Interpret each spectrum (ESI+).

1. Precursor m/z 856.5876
>33%: [856.5816 [C50H83NO8P+ (precursor)]]
8-33%: [184.0726 [C5H15NO4P+] 782.5658]
<8%: [673.5054 797.4969 840.5492 [C49H79NO8P+ (loss of CH4)] 840.6124 853.8159]
What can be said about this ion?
Lipid: PC 42:9 (C50H82NO8P, [M+H]+). Sum composition; the individual chains are not resolved. RT 6.1 min.

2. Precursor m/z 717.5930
>33%: [184.0730 [C5H15NO4P+] 717.5880 [C40H82N2O6P+ (precursor)]]
8-33%: [705.5843]
<8%: [124.9986 699.5741 715.2957]
Which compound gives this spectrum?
SM 35:1;O2, C40H81N2O6P, [M+H]+; sphingomyelin by its class-specific fragments. Sum composition; the individual chains are not resolved. RT 6.1 min.

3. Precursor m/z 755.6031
>33%: [184.0730 [C5H15NO4P+] 720.5497 755.6039 [C43H84N2O6P+ (precursor)]]
8-33%: [720.5921 [C43H81N2O4P+•]]
<8%: [124.9992 185.0760 186.0769 719.6075 737.5992]
Which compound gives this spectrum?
Fragments are those of a sphingomyelin. Mass fits SM 38:3;O2, C43H83N2O6P, as [M+H]+. RT 6.3 min.

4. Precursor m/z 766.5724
>33%: [184.0726 [C5H15NO4P+] 758.5682 761.5761 766.5699 [C44H81NO7P+ (precursor)]]
8-33%: [625.5075 762.5785]
<8%: [124.9995 185.0757 186.0771 187.0813 579.5341 580.5363 581.5391 623.5027 624.5040 759.5753 760.5744]
What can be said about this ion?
Level 3: PC O-36:5 | C44H80NO7P | [M+H]+. RT 6.3 min.

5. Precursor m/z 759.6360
>33%: [184.0728 [C5H15NO4P+] 185.0748]
8-33%: [124.9999 [C2H6O4P+] 184.9590 757.1391]
<8%: [86.0977 184.8510 184.8633 185.9705 186.7910 187.1019 187.9043 496.3375 497.3408 503.3299 576.5032]
Annotation?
[M+H]+ of SM 38:1;O2, C43H87N2O6P (rule-based lipid annotation). Sum composition; the individual chains are not resolved. RT 6.4 min.

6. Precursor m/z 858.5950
>33%: [792.5834 858.5980 [C50H85NO8P+ (precursor)]]
8-33%: [184.0731 [C5H15NO4P+] 784.5862]
<8%: [185.0765 651.5239 758.5699 759.5735 782.5668 783.5744 785.5892 791.5720 808.5850 [C46H83NO8P+ (loss of C4H2)] 809.5822 841.4959]
What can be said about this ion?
PC 42:8, C50H84NO8P, [M+H]+; phosphatidylcholine by its class-specific fragments. Only the total of carbons and double bonds is known. RT 6.5 min.

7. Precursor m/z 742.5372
>33%: [184.0729 [C5H15NO4P+] 601.5166 [C39H69O4+]]
<8%: [124.9994 480.3427 502.3267 732.6048 740.1927]
Identity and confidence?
The ion is C41H77NO8P+. Likely class: Glycerophospholipids. Estimated probability 0.98. RT 6.6 min.

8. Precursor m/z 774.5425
>33%: [184.0731 [C5H15NO4P+] 385.2734 390.2762 [C20H41NO4P+] 768.5855]
8-33%: [185.0760 633.5213]
<8%: [186.0773 508.2828 [C27H43NO6P+] 627.5278 756.5246 760.5872 772.0961]
What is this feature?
The ion is C45H77NO7P+. Likely class: Glycerophospholipids. Estimated probability 0.99. RT 6.7 min.

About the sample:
Preparation in this study: Plasma from 10-month-old offspring analysed by untargeted QTOF LC-MS; pooled plasma, experiment pool and lipid standard runs included.
Run type: pooled QC
Dataset: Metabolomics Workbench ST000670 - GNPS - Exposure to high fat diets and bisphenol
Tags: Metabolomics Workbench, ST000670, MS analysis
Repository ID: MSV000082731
